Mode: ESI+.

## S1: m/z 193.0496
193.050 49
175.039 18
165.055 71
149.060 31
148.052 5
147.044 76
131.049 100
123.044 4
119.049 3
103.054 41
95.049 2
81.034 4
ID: Peaks explained: 175.039 C10H7O3+, 165.055 C9H9O3+, 149.060 C9H9O2+, 147.044 C9H7O2+, 131.049 C9H7O+, 103.054 C8H7+. Composition C10H9O4+; not identified further. Estimated probability 1.00. Elutes at 3.4 min.

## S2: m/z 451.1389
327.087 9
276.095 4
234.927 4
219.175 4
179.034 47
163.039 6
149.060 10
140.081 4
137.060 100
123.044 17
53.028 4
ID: Formula only (level 4): ion C25H23O8+; adduct uncertain. Elutes at 3.5 min.

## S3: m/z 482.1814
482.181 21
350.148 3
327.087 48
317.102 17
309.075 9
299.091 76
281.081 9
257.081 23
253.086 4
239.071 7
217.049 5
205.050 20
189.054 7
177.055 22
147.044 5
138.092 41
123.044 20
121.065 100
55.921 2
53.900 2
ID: Best ion formula, uncertain: C26H28NO8+. Another ion of the same compound would help confirm this. Estimated probability 0.62. Elutes at 3.6 min.

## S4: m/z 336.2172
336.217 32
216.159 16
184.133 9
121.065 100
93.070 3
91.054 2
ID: C19H30NO4+; most likely C19H29NO4 as [M+H]+. No structure assigned. Estimated probability 0.80. Elutes at 3.7 min.

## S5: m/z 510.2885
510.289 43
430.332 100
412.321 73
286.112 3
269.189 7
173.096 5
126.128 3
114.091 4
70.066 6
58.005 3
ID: Best ion formula, uncertain: C27H44NO6S+. Estimated probability 0.82. Elutes at 3.7 min.

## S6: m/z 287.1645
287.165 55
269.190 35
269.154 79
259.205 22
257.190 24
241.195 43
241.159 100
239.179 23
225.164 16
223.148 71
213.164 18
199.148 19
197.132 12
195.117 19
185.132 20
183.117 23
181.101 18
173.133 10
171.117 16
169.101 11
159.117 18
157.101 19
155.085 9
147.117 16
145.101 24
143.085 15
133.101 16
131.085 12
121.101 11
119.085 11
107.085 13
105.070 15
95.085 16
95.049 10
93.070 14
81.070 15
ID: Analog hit: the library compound | CC1(C(=O)O)CCCC2(C)C1CCC13CC(CCC21)C1(CO)OC31 | [M+H-H2O]+ | delta -30.0470 | -C2H6. (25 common, 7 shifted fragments) That gives C18H23O3+. The formula is firmer than the structure. Elutes at 3.8 min.

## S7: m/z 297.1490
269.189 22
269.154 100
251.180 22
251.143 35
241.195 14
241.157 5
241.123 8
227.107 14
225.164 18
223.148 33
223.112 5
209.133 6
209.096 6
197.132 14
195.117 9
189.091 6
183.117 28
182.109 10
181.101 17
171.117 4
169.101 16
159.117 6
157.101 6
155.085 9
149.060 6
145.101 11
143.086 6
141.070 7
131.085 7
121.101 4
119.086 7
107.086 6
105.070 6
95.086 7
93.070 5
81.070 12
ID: Peaks explained: 269.154 C18H21O2+, 251.143 C18H19O+, 225.164 C17H21+, 223.148 C17H19+, 183.117 C14H15+, 181.101 C14H13+. Level 3: related to the [M+H-H2O]+ ion of 11-Methyl-6-methylidene-16-oxo-15-oxapentacyclo[9.3.2.15,8.01,10.02,8]heptadecane-9-carboxylic acid, C=C1CC23CC1CCC2C12CCCC(C)(C(=O)O1)C2C3C(=O)O, with -H2 (-2.0157 Da). (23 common, 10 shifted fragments) Ion formula C19H21O3+. The link is tentative. Elutes at 3.8 min.

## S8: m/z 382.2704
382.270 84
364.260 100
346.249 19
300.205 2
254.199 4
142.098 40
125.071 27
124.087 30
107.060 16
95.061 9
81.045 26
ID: C20H36N3O4+; most likely C20H35N3O4 as [M+H]+. No structure assigned. Likely class: Fatty Acyls. Estimated probability 0.99. Elutes at 3.9 min.
Possible structures for C20H35N3O4 [M+H]+ (probability): O=C(O)CCCCCCCCCCCCC(=O)NC(CO)Cc1cnc[nH]1 (in silico), p=0.24 | not listed, p=0.76

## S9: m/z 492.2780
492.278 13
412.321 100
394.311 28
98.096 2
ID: Composition C27H42NO5S+; not identified further. Estimated probability 0.97. Elutes at 3.9 min.

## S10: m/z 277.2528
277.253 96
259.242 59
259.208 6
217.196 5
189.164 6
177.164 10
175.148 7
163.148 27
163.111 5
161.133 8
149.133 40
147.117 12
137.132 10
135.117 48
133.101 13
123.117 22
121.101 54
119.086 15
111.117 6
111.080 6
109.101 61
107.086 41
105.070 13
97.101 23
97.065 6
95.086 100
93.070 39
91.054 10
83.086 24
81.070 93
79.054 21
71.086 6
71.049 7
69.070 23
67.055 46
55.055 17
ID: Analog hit: FA 18:1 | [M+H-H2O]+ | delta +12.0000 | +C. 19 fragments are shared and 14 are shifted. That gives C19H33O+. Treat the relationship as a lead only. Elutes at 4.0 min.

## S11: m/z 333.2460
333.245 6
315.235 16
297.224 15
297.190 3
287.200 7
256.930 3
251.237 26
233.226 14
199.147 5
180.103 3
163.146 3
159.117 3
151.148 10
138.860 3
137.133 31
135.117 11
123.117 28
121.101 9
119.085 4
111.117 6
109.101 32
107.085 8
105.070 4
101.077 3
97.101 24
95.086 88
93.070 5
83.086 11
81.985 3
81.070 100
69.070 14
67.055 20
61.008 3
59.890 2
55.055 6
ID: Formula C18H36O3S ([M+H]+), rings plus double bonds: 1. No structure assigned. Elutes at 4.1 min.

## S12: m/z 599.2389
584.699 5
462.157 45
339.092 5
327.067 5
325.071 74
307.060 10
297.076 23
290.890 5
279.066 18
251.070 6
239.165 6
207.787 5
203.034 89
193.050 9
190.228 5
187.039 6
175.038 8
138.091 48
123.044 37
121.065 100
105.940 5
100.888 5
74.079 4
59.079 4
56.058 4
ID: Assigned ions: 325.071 C18H13O6+, 297.076 C17H13O5+, 203.034 C11H7O4+, 138.091 C8H12NO+, 123.044 C7H7O2+, 121.065 C8H9O+. C34H35N2O8+; most likely C34H34N2O8 as [M+H]+. No structure assigned. Estimated probability 0.98. Elutes at 4.1 min.
Possible structures for C34H34N2O8 [M+H]+ (probability): O=C(NCCc1ccc(O)cc1)C(=Cc1ccc(O)c(O)c1)C(Cc1ccc(O)c(O)c1)C(=O)NCCc1ccc(O)cc1 (in silico), p=0.16 | O=C(NCCc1ccc(O)cc1)C1Cc2cc(O)c(O)cc2C(c2ccc(O)c(O)c2)C1C(=O)NCCc1ccc(O)cc1 (in silico), p=0.04 | not listed, p=0.80

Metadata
Source given for the study: environmental samples
MS platform: Q Exactive
Sample: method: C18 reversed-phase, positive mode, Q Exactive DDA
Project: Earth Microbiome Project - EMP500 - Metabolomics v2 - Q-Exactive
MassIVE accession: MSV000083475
